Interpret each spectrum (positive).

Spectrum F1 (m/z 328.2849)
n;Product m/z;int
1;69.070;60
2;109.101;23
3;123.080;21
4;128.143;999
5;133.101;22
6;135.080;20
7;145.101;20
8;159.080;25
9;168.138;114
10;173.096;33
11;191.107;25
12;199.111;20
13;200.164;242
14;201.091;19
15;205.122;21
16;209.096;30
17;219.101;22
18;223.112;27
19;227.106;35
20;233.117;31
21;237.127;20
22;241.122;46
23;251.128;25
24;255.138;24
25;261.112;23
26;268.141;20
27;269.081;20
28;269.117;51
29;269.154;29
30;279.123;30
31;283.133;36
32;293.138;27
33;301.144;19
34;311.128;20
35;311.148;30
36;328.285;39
Ion formula C19H38NO3+; adduct and structure open. (p = 0.99). RT = 7.5 min.
Fragment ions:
- 328.285 precursor
- 200.164 C11H22NO2+
- 168.138 C10H18NO+
- 128.143 C8H18N+
- 69.070 C5H9+

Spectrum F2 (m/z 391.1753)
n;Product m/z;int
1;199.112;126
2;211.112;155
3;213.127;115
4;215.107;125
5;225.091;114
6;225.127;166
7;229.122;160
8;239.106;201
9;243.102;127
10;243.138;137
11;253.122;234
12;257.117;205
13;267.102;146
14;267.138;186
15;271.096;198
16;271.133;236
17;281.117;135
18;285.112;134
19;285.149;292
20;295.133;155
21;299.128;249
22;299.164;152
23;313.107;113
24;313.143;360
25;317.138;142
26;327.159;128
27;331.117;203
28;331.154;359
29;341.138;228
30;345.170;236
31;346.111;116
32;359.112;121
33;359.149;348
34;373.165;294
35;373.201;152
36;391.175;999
Likely formula C21H26O7 ([M+H]+, ion C21H27O7+). (p = 0.88). RT = 7.4 min.
Fragment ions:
- 391.175 precursor
- 373.165 C21H25O6+ (loss of H2O)
- 359.149 C20H23O6+ (loss of CH4O)
- 345.170 C20H25O5+ (loss of CH2O2)
- 341.138 C20H21O5+ (loss of CH6O2)
- 331.154 C19H23O5+ (loss of C2H4O2)
- 331.117 C18H19O6+ (loss of C3H8O)
- 327.159 C20H23O4+ (loss of CH2O2 + H2O)
- 317.138 C18H21O5+ (loss of C3H6O2)
- 313.143 C19H21O4+ (loss of C2H6O3)
- 313.107 C18H17O5+ (loss of C3H10O2)
- 299.164 C19H23O3+ (loss of C2H4O4)
- 299.128 C18H19O4+ (loss of C3H8O3)
- 295.133 C19H19O3+ (loss of C2H8O4)
- 285.149 C18H21O3+
- 285.112 C17H17O4+
- 281.117 C18H17O3+
- 271.133 C17H19O3+
- 271.096 C16H15O4+
- 267.138 C18H19O2+
- 257.117 C16H17O3+
- 253.122 C17H17O2+
- 243.138 C16H19O2+
- 243.102 C15H15O3+
- 239.106 C16H15O2+
- 229.122 C15H17O2+
- 225.127 C16H17O+
- 225.091 C15H13O2+
- 215.107 C14H15O2+
- 213.127 C15H17O+
- 211.112 C15H15O+
- 199.112 C14H15O+

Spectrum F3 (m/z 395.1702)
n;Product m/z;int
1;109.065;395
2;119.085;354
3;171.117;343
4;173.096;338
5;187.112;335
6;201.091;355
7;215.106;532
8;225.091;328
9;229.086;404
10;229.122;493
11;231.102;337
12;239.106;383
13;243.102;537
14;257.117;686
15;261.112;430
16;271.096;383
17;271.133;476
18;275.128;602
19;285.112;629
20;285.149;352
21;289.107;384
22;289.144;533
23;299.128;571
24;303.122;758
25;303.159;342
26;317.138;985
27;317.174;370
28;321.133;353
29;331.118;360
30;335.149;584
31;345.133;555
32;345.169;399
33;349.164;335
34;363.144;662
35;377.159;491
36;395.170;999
Likely formula C20H26O8 ([M+H]+, ion C20H27O8+). (p = 0.94). RT = 7.3 min.
Fragment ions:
- 395.170 precursor
- 377.159 C20H25O7+ (loss of H2O)
- 363.144 C19H23O7+ (loss of CH4O)
- 349.164 C19H25O6+ (loss of CH2O2)
- 345.133 C19H21O6+ (loss of CH6O2)
- 335.149 C18H23O6+ (loss of C2H4O2)
- 331.118 C18H19O6+ (loss of C2H8O2)
- 321.133 C17H21O6+ (loss of C3H6O2)
- 317.174 C19H25O4+ (loss of CH2O4)
- 317.138 C18H21O5+ (loss of C2H6O3)
- 303.159 C18H23O4+ (loss of C2H4O4)
- 303.122 C17H19O5+ (loss of C3H8O3)
- 299.128 C18H19O4+ (loss of C2H8O4)
- 289.144 C17H21O4+
- 289.107 C16H17O5+
- 285.149 C18H21O3+
- 285.112 C17H17O4+
- 275.128 C16H19O4+
- 271.133 C17H19O3+
- 261.112 C15H17O4+
- 257.117 C16H17O3+
- 243.102 C15H15O3+
- 231.102 C14H15O3+
- 229.122 C15H17O2+
- 229.086 C14H13O3+
- 215.106 C14H15O2+
- 201.091 C13H13O2+
- 187.112 C13H15O+
- 173.096 C12H13O+
- 171.117 C13H15+
- 119.085 C9H11+
- 109.065 C7H9O+

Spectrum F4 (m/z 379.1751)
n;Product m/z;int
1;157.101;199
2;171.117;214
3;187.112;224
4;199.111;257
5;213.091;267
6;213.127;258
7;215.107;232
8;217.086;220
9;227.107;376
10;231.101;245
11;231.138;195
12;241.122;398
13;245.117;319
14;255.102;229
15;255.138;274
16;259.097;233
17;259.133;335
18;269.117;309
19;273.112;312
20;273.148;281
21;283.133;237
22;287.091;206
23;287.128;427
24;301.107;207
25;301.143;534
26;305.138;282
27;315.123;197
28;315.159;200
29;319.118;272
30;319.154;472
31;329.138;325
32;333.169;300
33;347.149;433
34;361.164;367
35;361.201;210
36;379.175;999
Likely formula C20H26O7 ([M+H]+, ion C20H27O7+). (p = 0.95). RT = 7.4 min.
Fragment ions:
- 379.175 precursor
- 361.164 C20H25O6+ (loss of H2O)
- 347.149 C19H23O6+ (loss of CH4O)
- 333.169 C19H25O5+ (loss of CH2O2)
- 329.138 C19H21O5+ (loss of CH6O2)
- 319.154 C18H23O5+ (loss of C2H4O2)
- 319.118 C17H19O6+ (loss of C3H8O)
- 315.159 C19H23O4+ (loss of CH2O2 + H2O)
- 315.123 C18H19O5+ (loss of C2H8O2)
- 305.138 C17H21O5+ (loss of C3H6O2)
- 301.143 C18H21O4+ (loss of C2H6O3)
- 301.107 C17H17O5+ (loss of C3H10O2)
- 287.128 C17H19O4+ (loss of C3H8O3)
- 283.133 C18H19O3+ (loss of C2H8O4)
- 273.148 C17H21O3+
- 273.112 C16H17O4+
- 269.117 C17H17O3+
- 259.133 C16H19O3+
- 259.097 C15H15O4+
- 255.138 C17H19O2+
- 245.117 C15H17O3+
- 241.122 C16H17O2+
- 231.138 C15H19O2+
- 231.101 C14H15O3+
- 227.107 C15H15O2+
- 217.086 C13H13O3+
- 215.107 C14H15O2+
- 213.127 C15H17O+
- 213.091 C14H13O2+
- 199.111 C14H15O+
- 187.112 C13H15O+
- 171.117 C13H15+
- 157.101 C12H13+

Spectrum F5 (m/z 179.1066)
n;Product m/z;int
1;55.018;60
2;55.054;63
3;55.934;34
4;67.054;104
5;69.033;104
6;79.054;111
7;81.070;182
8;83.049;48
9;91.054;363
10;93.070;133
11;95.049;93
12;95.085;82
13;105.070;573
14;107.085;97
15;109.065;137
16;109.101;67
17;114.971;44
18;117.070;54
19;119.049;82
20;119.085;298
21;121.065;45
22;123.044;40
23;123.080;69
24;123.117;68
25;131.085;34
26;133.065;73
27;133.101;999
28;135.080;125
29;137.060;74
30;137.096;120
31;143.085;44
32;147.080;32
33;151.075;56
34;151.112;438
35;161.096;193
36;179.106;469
Ion formula C11H15O2+; adduct and structure open. (p = 1.00). RT = 7.4 min.
Fragment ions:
- 179.106 precursor
- 161.096 C11H13O+ (loss of H2O)
- 151.112 C10H15O+ (loss of CO)
- 151.075 C9H11O2+ (loss of C2H4)
- 143.085 C11H11+ (loss of 2 H2O)
- 137.096 C9H13O+ (loss of C2H2O)
- 137.060 C8H9O2+ (loss of C3H6)
- 135.080 C9H11O+ (loss of C2H4O)
- 133.101 C10H13+ (loss of CH2O2)
- 133.065 C9H9O+ (loss of C2H6O)
- 123.117 C9H15+ (loss of C2O2)
- 123.080 C8H11O+ (loss of C3H4O)
- 123.044 C7H7O2+ (loss of C4H8)
- 121.065 C8H9O+ (loss of C3H6O)
- 119.085 C9H11+ (loss of C2H4O2)
- 119.049 C8H7O+ (loss of C3H8O)
- 117.070 C9H9+ (loss of C2H6O2)
- 109.101 C8H13+ (loss of C3H2O2)
- 109.065 C7H9O+ (loss of C4H6O)
- 107.085 C8H11+ (loss of C3H4O2)
- 105.070 C8H9+ (loss of C3H6O2)
- 95.085 C7H11+ (loss of C4H4O2)
- 95.049 C6H7O+ (loss of C5H8O)
- 93.070 C7H9+ (loss of C4H6O2)
- 91.054 C7H7+ (loss of C4H8O2)
- 83.049 C5H7O+ (loss of C6H8O)
- 81.070 C6H9+ (loss of C5H6O2)
- 79.054 C6H7+
- 69.033 C4H5O+
- 67.054 C5H7+
- 55.054 C4H7+
- 55.018 C3H3O+

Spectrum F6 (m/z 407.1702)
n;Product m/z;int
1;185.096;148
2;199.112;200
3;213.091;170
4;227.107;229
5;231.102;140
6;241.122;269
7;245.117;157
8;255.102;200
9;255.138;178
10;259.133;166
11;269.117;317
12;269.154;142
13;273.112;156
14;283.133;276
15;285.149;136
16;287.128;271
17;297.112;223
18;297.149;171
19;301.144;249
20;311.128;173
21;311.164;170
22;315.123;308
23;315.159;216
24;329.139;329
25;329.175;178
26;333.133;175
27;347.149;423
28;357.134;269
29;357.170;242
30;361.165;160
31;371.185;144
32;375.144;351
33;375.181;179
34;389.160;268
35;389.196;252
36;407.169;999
Likely formula C21H26O8 ([M+H]+, ion C21H27O8+). (p = 0.84). RT = 7.5 min.
Fragment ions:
- 407.169 precursor
- 389.160 C21H25O7+ (loss of H2O)
- 375.144 C20H23O7+ (loss of CH4O)
- 361.165 C20H25O6+ (loss of CH2O2)
- 357.134 C20H21O6+ (loss of CH6O2)
- 347.149 C19H23O6+ (loss of C2H4O2)
- 333.133 C18H21O6+ (loss of C3H6O2)
- 329.175 C20H25O4+ (loss of CH2O4)
- 329.139 C19H21O5+ (loss of C2H6O3)
- 315.159 C19H23O4+ (loss of C2H4O4)
- 315.123 C18H19O5+ (loss of C3H8O3)
- 311.164 C20H23O3+ (loss of CH4O5)
- 311.128 C19H19O4+ (loss of C2H8O4)
- 301.144 C18H21O4+
- 297.149 C19H21O3+
- 297.112 C18H17O4+
- 287.128 C17H19O4+
- 285.149 C18H21O3+
- 283.133 C18H19O3+
- 273.112 C16H17O4+
- 269.154 C18H21O2+
- 269.117 C17H17O3+
- 259.133 C16H19O3+
- 255.138 C17H19O2+
- 255.102 C16H15O3+
- 245.117 C15H17O3+
- 241.122 C16H17O2+
- 231.102 C14H15O3+
- 227.107 C15H15O2+
- 213.091 C14H13O2+
- 199.112 C14H15O+
- 185.096 C13H13O+

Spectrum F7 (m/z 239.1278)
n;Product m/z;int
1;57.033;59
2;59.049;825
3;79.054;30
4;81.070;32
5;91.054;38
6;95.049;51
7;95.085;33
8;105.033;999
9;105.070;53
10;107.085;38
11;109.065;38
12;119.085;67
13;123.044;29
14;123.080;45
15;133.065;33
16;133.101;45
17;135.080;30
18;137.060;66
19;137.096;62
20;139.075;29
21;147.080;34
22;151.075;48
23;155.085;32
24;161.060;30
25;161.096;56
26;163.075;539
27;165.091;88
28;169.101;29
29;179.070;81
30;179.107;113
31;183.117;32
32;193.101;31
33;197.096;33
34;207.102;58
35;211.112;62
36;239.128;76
Likely formula C13H18O4 ([M+H]+, ion C13H19O4+). (p = 0.91). RT = 7.4 min.
Fragment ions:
- 239.128 precursor
- 207.102 C12H15O3+ (loss of CH4O)
- 179.107 C11H15O2+ (loss of C2H4O2)
- 179.070 C10H11O3+ (loss of C3H8O)
- 165.091 C10H13O2+ (loss of C3H6O2)
- 163.075 C10H11O2+ (loss of C3H8O2)
- 161.096 C11H13O+ (loss of C2H6O3)
- 151.075 C9H11O2+ (loss of C4H8O2)
- 137.096 C9H13O+
- 137.060 C8H9O2+
- 133.101 C10H13+
- 123.080 C8H11O+
- 119.085 C9H11+
- 105.070 C8H9+
- 105.033 C7H5O+
- 95.049 C6H7O+
- 59.049 C3H7O+
- 57.033 C3H5O+
Chance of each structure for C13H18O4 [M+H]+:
- 2-[2-(2-methoxyethoxy)ethoxy]-1-phenylethanone, COCCOCCOCC(=O)c1ccccc1 0.14
- 1-(2-hydroxypropoxy)propan-2-yl benzoate, CC(O)COCC(C)OC(=O)c1ccccc1 0.09
- something else 0.77

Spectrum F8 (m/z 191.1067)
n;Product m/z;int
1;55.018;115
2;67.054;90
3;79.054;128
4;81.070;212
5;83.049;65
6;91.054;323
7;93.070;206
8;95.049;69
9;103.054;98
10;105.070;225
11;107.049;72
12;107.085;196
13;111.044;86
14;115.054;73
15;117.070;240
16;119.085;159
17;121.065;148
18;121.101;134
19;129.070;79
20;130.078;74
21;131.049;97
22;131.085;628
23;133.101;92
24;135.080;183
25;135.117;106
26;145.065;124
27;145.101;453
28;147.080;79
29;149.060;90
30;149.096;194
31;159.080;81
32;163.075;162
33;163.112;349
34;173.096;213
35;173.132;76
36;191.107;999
Ion formula C12H15O2+; adduct and structure open. (p = 1.00). RT = 7.4 min.
Fragment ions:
- 191.107 precursor
- 173.096 C12H13O+ (loss of H2O)
- 163.112 C11H15O+ (loss of CO)
- 163.075 C10H11O2+ (loss of C2H4)
- 159.080 C11H11O+ (loss of CH4O)
- 149.096 C10H13O+ (loss of C2H2O)
- 149.060 C9H9O2+ (loss of C3H6)
- 147.080 C10H11O+ (loss of C2H4O)
- 145.101 C11H13+ (loss of CH2O2)
- 145.065 C10H9O+ (loss of C2H6O)
- 135.117 C10H15+ (loss of C2O2)
- 135.080 C9H11O+ (loss of C3H4O)
- 133.101 C10H13+ (loss of C2H2O2)
- 131.085 C10H11+ (loss of C2H4O2)
- 131.049 C9H7O+ (loss of C3H8O)
- 130.078 C10H10+•
- 129.070 C10H9+ (loss of C2H6O2)
- 121.101 C9H13+ (loss of C3H2O2)
- 121.065 C8H9O+ (loss of C4H6O)
- 119.085 C9H11+ (loss of C3H4O2)
- 117.070 C9H9+ (loss of C3H6O2)
- 115.054 C9H7+ (loss of C3H8O2)
- 111.044 C6H7O2+ (loss of C6H8)
- 107.085 C8H11+ (loss of C4H4O2)
- 107.049 C7H7O+ (loss of C5H8O)
- 105.070 C8H9+ (loss of C4H6O2)
- 103.054 C8H7+ (loss of C4H8O2)
- 95.049 C6H7O+ (loss of C6H8O)
- 93.070 C7H9+ (loss of C5H6O2)
- 91.054 C7H7+
- 83.049 C5H7O+
- 81.070 C6H9+
- 79.054 C6H7+
- 67.054 C5H7+
- 55.018 C3H3O+

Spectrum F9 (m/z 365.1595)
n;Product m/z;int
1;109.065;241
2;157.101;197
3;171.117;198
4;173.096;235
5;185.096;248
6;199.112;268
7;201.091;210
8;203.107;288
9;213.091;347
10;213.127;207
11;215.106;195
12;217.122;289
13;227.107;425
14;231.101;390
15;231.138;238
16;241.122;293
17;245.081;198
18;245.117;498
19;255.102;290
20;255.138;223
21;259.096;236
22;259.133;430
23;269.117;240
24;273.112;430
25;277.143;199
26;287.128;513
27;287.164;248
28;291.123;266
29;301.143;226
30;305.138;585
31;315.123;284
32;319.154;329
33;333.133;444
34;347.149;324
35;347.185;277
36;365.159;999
Likely formula C19H24O7 ([M+H]+, ion C19H25O7+). (p = 0.86). RT = 7.5 min.
Fragment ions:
- 365.159 precursor
- 347.149 C19H23O6+ (loss of H2O)
- 333.133 C18H21O6+ (loss of CH4O)
- 319.154 C18H23O5+ (loss of CH2O2)
- 315.123 C18H19O5+ (loss of CH6O2)
- 305.138 C17H21O5+ (loss of C2H4O2)
- 301.143 C18H21O4+ (loss of CH2O2 + H2O)
- 291.123 C16H19O5+ (loss of C3H6O2)
- 287.164 C18H23O3+ (loss of CH2O4)
- 287.128 C17H19O4+ (loss of C2H6O3)
- 277.143 C16H21O4+ (loss of C3H4O3)
- 273.112 C16H17O4+ (loss of C3H8O3)
- 269.117 C17H17O3+ (loss of C2H8O4)
- 259.133 C16H19O3+
- 259.096 C15H15O4+
- 255.138 C17H19O2+
- 255.102 C16H15O3+
- 245.117 C15H17O3+
- 245.081 C14H13O4+
- 241.122 C16H17O2+
- 231.138 C15H19O2+
- 231.101 C14H15O3+
- 227.107 C15H15O2+
- 217.122 C14H17O2+
- 215.106 C14H15O2+
- 213.127 C15H17O+
- 213.091 C14H13O2+
- 203.107 C13H15O2+
- 201.091 C13H13O2+
- 199.112 C14H15O+
- 185.096 C13H13O+
- 173.096 C12H13O+
- 171.117 C13H15+
- 157.101 C12H13+
- 109.065 C7H9O+

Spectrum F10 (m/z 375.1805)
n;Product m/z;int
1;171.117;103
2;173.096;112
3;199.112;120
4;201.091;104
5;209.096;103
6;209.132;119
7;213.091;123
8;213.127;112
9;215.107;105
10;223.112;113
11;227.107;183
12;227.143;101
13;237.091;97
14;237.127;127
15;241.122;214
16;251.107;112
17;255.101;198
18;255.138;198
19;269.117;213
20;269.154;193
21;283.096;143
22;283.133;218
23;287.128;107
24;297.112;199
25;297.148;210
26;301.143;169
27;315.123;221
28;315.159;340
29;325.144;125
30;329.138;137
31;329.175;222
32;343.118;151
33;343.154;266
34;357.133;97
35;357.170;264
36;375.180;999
Ion formula C21H27O6+; adduct and structure open. (p = 0.99). RT = 7.5 min.
Fragment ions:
- 375.180 precursor
- 357.170 C21H25O5+ (loss of H2O)
- 343.154 C20H23O5+ (loss of CH4O)
- 329.175 C20H25O4+ (loss of CH2O2)
- 329.138 C19H21O5+ (loss of C2H6O)
- 325.144 C20H21O4+ (loss of CH6O2)
- 315.159 C19H23O4+ (loss of C2H4O2)
- 315.123 C18H19O5+ (loss of C3H8O)
- 301.143 C18H21O4+ (loss of C3H6O2)
- 297.148 C19H21O3+ (loss of C2H6O3)
- 297.112 C18H17O4+ (loss of C3H10O2)
- 287.128 C17H19O4+ (loss of C4H8O2)
- 283.133 C18H19O3+ (loss of C3H8O3)
- 269.154 C18H21O2+
- 269.117 C17H17O3+
- 255.138 C17H19O2+
- 255.101 C16H15O3+
- 241.122 C16H17O2+
- 237.127 C17H17O+
- 227.143 C16H19O+
- 227.107 C15H15O2+
- 223.112 C16H15O+
- 215.107 C14H15O2+
- 213.127 C15H17O+
- 213.091 C14H13O2+
- 209.132 C16H17+
- 209.096 C15H13O+
- 201.091 C13H13O2+
- 199.112 C14H15O+
- 173.096 C12H13O+
- 171.117 C13H15+

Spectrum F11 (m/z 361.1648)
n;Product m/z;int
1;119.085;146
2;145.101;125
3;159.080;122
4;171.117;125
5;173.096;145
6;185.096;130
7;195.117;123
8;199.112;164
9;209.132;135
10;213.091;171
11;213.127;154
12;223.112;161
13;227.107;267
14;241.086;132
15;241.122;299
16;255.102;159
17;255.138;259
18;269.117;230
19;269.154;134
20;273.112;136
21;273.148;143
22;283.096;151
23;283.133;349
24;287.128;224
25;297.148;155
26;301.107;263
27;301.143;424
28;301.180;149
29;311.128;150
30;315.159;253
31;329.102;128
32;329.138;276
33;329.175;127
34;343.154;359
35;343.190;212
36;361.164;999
Ion formula C20H25O6+; adduct and structure open. (p = 1.00). RT = 7.4 min.
Fragment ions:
- 361.164 precursor
- 343.154 C20H23O5+ (loss of H2O)
- 329.138 C19H21O5+ (loss of CH4O)
- 315.159 C19H23O4+ (loss of CH2O2)
- 311.128 C19H19O4+ (loss of CH6O2)
- 301.143 C18H21O4+ (loss of C2H4O2)
- 301.107 C17H17O5+ (loss of C3H8O)
- 297.148 C19H21O3+ (loss of CH2O2 + H2O)
- 287.128 C17H19O4+ (loss of C3H6O2)
- 283.133 C18H19O3+ (loss of C2H6O3)
- 283.096 C17H15O4+ (loss of C3H10O2)
- 273.148 C17H21O3+ (loss of C3H4O3)
- 273.112 C16H17O4+ (loss of C4H8O2)
- 269.154 C18H21O2+ (loss of C2H4O4)
- 269.117 C17H17O3+ (loss of C3H8O3)
- 255.138 C17H19O2+
- 255.102 C16H15O3+
- 241.122 C16H17O2+
- 241.086 C15H13O3+
- 227.107 C15H15O2+
- 223.112 C16H15O+
- 213.127 C15H17O+
- 213.091 C14H13O2+
- 209.132 C16H17+
- 199.112 C14H15O+
- 195.117 C15H15+
- 185.096 C13H13O+
- 173.096 C12H13O+
- 171.117 C13H15+
- 159.080 C11H11O+
- 145.101 C11H13+
- 119.085 C9H11+

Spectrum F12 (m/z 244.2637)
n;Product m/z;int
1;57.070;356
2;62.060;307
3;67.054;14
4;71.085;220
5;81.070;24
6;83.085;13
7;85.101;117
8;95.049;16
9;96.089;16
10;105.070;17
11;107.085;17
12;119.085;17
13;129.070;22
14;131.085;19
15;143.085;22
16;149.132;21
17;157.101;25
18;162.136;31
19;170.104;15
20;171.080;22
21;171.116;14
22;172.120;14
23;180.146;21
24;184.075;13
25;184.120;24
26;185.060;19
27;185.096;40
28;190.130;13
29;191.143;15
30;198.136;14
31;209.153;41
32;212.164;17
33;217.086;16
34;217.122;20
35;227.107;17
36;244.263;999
Likely formula C15H33NO ([M+H]+, ion C15H34NO+). (p = 0.96). RT = 7.5 min.
Fragment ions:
- 244.263 precursor
- 85.101 C6H13+
- 81.070 C6H9+
- 71.085 C5H11+
- 67.054 C5H7+
- 62.060 C2H8NO+
- 57.070 C4H9+

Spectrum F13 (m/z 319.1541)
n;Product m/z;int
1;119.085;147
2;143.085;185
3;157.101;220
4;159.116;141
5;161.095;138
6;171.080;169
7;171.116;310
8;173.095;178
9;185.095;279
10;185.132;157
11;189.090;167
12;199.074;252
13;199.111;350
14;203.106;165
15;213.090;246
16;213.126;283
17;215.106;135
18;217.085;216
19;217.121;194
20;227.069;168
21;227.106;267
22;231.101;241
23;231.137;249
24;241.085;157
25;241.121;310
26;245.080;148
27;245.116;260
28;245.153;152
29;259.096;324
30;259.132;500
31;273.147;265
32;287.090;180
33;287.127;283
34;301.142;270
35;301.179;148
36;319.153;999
Ion formula C18H23O5+; adduct and structure open. (p = 1.00). RT = 7.5 min.
Fragment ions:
- 319.153 precursor
- 301.142 C18H21O4+ (loss of H2O)
- 287.127 C17H19O4+ (loss of CH4O)
- 273.147 C17H21O3+ (loss of CH2O2)
- 259.132 C16H19O3+ (loss of C2H4O2)
- 259.096 C15H15O4+ (loss of C3H8O)
- 245.153 C16H21O2+ (loss of C2H2O3)
- 245.116 C15H17O3+ (loss of C3H6O2)
- 245.080 C14H13O4+ (loss of C4H10O)
- 241.121 C16H17O2+ (loss of C2H6O3)
- 241.085 C15H13O3+ (loss of C3H10O2)
- 231.137 C15H19O2+ (loss of C3H4O3)
- 231.101 C14H15O3+ (loss of C4H8O2)
- 227.106 C15H15O2+ (loss of C3H8O3)
- 217.121 C14H17O2+
- 217.085 C13H13O3+
- 215.106 C14H15O2+
- 213.126 C15H17O+
- 213.090 C14H13O2+
- 203.106 C13H15O2+
- 199.111 C14H15O+
- 199.074 C13H11O2+
- 189.090 C12H13O2+
- 185.132 C14H17+
- 185.095 C13H13O+
- 173.095 C12H13O+
- 171.116 C13H15+
- 171.080 C12H11O+
- 161.095 C11H13O+
- 159.116 C12H15+
- 157.101 C12H13+
- 143.085 C11H11+
- 119.085 C9H11+

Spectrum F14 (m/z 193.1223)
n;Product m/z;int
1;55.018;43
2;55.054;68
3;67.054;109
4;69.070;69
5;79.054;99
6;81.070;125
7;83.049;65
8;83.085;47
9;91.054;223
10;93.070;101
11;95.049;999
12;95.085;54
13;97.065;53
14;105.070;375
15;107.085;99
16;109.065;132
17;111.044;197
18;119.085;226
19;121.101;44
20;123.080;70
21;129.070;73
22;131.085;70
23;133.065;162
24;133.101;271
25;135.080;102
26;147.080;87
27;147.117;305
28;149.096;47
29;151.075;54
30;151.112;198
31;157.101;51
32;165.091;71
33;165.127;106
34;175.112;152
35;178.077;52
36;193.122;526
Ion formula C12H17O2+; adduct and structure open. (p = 1.00). RT = 7.5 min.
Fragment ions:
- 193.122 precursor
- 175.112 C12H15O+ (loss of H2O)
- 165.127 C11H17O+ (loss of CO)
- 165.091 C10H13O2+ (loss of C2H4)
- 157.101 C12H13+ (loss of 2 H2O)
- 151.112 C10H15O+ (loss of C2H2O)
- 151.075 C9H11O2+ (loss of C3H6)
- 149.096 C10H13O+ (loss of C2H4O)
- 147.117 C11H15+ (loss of CH2O2)
- 147.080 C10H11O+ (loss of C2H6O)
- 135.080 C9H11O+ (loss of C3H6O)
- 133.101 C10H13+ (loss of C2H4O2)
- 133.065 C9H9O+ (loss of C3H8O)
- 131.085 C10H11+ (loss of C2H6O2)
- 129.070 C10H9+ (loss of C2H8O2)
- 123.080 C8H11O+ (loss of C4H6O)
- 121.101 C9H13+ (loss of C3H4O2)
- 119.085 C9H11+ (loss of C3H6O2)
- 111.044 C6H7O2+ (loss of C6H10)
- 109.065 C7H9O+ (loss of C5H8O)
- 107.085 C8H11+ (loss of C4H6O2)
- 105.070 C8H9+ (loss of C4H8O2)
- 97.065 C6H9O+ (loss of C6H8O)
- 95.085 C7H11+ (loss of C5H6O2)
- 95.049 C6H7O+ (loss of C6H10O)
- 93.070 C7H9+
- 91.054 C7H7+
- 83.085 C6H11+
- 83.049 C5H7O+
- 81.070 C6H9+
- 79.054 C6H7+
- 69.070 C5H9+
- 67.054 C5H7+
- 55.054 C4H7+
- 55.018 C3H3O+

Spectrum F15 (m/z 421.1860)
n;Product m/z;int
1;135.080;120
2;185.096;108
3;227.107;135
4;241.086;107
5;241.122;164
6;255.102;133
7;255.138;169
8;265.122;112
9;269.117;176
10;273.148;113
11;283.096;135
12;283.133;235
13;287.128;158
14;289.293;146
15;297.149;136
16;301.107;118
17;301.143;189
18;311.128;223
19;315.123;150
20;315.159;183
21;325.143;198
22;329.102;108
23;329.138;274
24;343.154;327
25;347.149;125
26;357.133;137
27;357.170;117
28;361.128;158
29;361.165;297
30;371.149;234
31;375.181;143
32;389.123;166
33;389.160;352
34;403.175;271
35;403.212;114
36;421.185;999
Likely formula C22H28O8 ([M+H]+, ion C22H29O8+). (p = 0.88). RT = 7.5 min.
Fragment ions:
- 421.185 precursor
- 403.175 C22H27O7+ (loss of H2O)
- 389.160 C21H25O7+ (loss of CH4O)
- 375.181 C21H27O6+ (loss of CH2O2)
- 371.149 C21H23O6+ (loss of CH6O2)
- 361.165 C20H25O6+ (loss of C2H4O2)
- 361.128 C19H21O7+ (loss of C3H8O)
- 357.170 C21H25O5+ (loss of CH2O2 + H2O)
- 357.133 C20H21O6+ (loss of C2H8O2)
- 347.149 C19H23O6+ (loss of C3H6O2)
- 343.154 C20H23O5+ (loss of C2H6O3)
- 329.138 C19H21O5+ (loss of C3H8O3)
- 325.143 C20H21O4+ (loss of C2H8O4)
- 315.159 C19H23O4+
- 315.123 C18H19O5+
- 311.128 C19H19O4+
- 301.143 C18H21O4+
- 301.107 C17H17O5+
- 297.149 C19H21O3+
- 287.128 C17H19O4+
- 283.133 C18H19O3+
- 273.148 C17H21O3+
- 269.117 C17H17O3+
- 255.138 C17H19O2+
- 255.102 C16H15O3+
- 241.122 C16H17O2+
- 241.086 C15H13O3+
- 227.107 C15H15O2+
- 185.096 C13H13O+
- 135.080 C9H11O+

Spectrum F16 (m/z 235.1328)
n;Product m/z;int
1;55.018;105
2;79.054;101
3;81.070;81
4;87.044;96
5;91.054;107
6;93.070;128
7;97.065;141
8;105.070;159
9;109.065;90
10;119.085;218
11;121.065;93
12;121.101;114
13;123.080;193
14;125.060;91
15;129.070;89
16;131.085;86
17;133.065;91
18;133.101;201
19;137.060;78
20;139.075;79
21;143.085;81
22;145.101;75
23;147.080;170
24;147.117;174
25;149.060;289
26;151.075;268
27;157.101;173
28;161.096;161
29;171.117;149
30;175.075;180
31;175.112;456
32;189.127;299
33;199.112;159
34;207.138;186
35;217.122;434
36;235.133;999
Ion formula C14H19O3+; adduct and structure open. (p = 1.00). RT = 7.4 min.
Fragment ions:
- 235.133 precursor
- 217.122 C14H17O2+ (loss of H2O)
- 207.138 C13H19O2+ (loss of CO)
- 199.112 C14H15O+ (loss of 2 H2O)
- 189.127 C13H17O+ (loss of CH2O2)
- 175.112 C12H15O+ (loss of C2H4O2)
- 175.075 C11H11O2+ (loss of C3H8O)
- 171.117 C13H15+ (loss of CH2O2 + H2O)
- 161.096 C11H13O+ (loss of C3H6O2)
- 157.101 C12H13+ (loss of C2H6O3)
- 151.075 C9H11O2+ (loss of C5H8O)
- 149.060 C9H9O2+ (loss of C5H10O)
- 147.117 C11H15+ (loss of C3H4O3)
- 147.080 C10H11O+ (loss of C4H8O2)
- 145.101 C11H13+ (loss of C3H6O3)
- 143.085 C11H11+ (loss of C3H8O3)
- 139.075 C8H11O2+ (loss of C6H8O)
- 137.060 C8H9O2+ (loss of C6H10O)
- 133.101 C10H13+
- 133.065 C9H9O+
- 131.085 C10H11+
- 129.070 C10H9+
- 125.060 C7H9O2+
- 123.080 C8H11O+
- 121.101 C9H13+
- 121.065 C8H9O+
- 119.085 C9H11+
- 109.065 C7H9O+
- 105.070 C8H9+
- 97.065 C6H9O+
- 93.070 C7H9+
- 91.054 C7H7+
- 87.044 C4H7O2+
- 81.070 C6H9+
- 79.054 C6H7+
- 55.018 C3H3O+

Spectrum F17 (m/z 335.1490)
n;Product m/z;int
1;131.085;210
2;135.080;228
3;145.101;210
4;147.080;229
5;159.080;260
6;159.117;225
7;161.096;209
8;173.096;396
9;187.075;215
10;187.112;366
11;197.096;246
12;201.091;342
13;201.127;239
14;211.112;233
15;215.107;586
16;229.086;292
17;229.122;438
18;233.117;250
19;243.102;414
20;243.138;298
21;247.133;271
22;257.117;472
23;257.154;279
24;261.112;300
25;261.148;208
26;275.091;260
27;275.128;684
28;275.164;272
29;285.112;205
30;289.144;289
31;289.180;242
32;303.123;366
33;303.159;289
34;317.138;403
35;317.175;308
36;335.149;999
Ion formula C18H23O6+; adduct and structure open. (p = 0.99). RT = 7.4 min.
Fragment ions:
- 335.149 precursor
- 317.138 C18H21O5+ (loss of H2O)
- 303.123 C17H19O5+ (loss of CH4O)
- 289.144 C17H21O4+ (loss of CH2O2)
- 285.112 C17H17O4+ (loss of CH6O2)
- 275.128 C16H19O4+ (loss of C2H4O2)
- 275.091 C15H15O5+ (loss of C3H8O)
- 261.148 C16H21O3+ (loss of C2H2O3)
- 261.112 C15H17O4+ (loss of C3H6O2)
- 257.154 C17H21O2+ (loss of CH2O4)
- 257.117 C16H17O3+ (loss of C2H6O3)
- 247.133 C15H19O3+ (loss of C3H4O3)
- 243.138 C16H19O2+ (loss of C2H4O4)
- 243.102 C15H15O3+ (loss of C3H8O3)
- 233.117 C14H17O3+
- 229.122 C15H17O2+
- 229.086 C14H13O3+
- 215.107 C14H15O2+
- 211.112 C15H15O+
- 201.127 C14H17O+
- 201.091 C13H13O2+
- 197.096 C14H13O+
- 187.112 C13H15O+
- 187.075 C12H11O2+
- 173.096 C12H13O+
- 161.096 C11H13O+
- 159.117 C12H15+
- 159.080 C11H11O+
- 147.080 C10H11O+
- 145.101 C11H13+
- 135.080 C9H11O+
- 131.085 C10H11+

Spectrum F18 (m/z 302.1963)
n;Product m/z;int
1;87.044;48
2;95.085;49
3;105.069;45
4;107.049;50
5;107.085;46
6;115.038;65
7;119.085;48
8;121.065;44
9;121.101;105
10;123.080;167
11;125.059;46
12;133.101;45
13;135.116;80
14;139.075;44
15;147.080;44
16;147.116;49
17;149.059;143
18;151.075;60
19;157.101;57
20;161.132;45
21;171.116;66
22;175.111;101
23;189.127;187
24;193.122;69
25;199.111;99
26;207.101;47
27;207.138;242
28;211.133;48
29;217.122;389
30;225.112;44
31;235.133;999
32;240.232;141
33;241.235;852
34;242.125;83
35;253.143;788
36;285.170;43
Likely formula C15H24O5 ([M+NH4]+, ion C15H28NO5+). (p = 0.99). RT = 7.4 min.
Fragment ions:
- 285.170 C15H25O5+ (loss of NH3)
- 253.143 C14H21O4+ (loss of CH7NO)
- 235.133 C14H19O3+ (loss of CH9NO2)
- 225.112 C12H17O4+ (loss of C3H11NO)
- 217.122 C14H17O2+ (loss of CH11NO3)
- 211.133 C12H19O3+ (loss of C3H9NO2)
- 207.138 C13H19O2+ (loss of C2H9NO3)
- 207.101 C12H15O3+ (loss of C3H13NO2)
- 199.111 C14H15O+
- 193.122 C12H17O2+
- 189.127 C13H17O+
- 175.111 C12H15O+
- 171.116 C13H15+
- 161.132 C12H17+
- 157.101 C12H13+
- 151.075 C9H11O2+
- 149.059 C9H9O2+
- 147.116 C11H15+
- 147.080 C10H11O+
- 139.075 C8H11O2+
- 135.116 C10H15+
- 133.101 C10H13+
- 125.059 C7H9O2+
- 123.080 C8H11O+
- 121.101 C9H13+
- 121.065 C8H9O+
- 119.085 C9H11+
- 115.038 C5H7O3+
- 107.085 C8H11+
- 107.049 C7H7O+
- 105.069 C8H9+
- 95.085 C7H11+
- 87.044 C4H7O2+

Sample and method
Mass spectrometer: Orbitrap Fusion Lumos
Preparation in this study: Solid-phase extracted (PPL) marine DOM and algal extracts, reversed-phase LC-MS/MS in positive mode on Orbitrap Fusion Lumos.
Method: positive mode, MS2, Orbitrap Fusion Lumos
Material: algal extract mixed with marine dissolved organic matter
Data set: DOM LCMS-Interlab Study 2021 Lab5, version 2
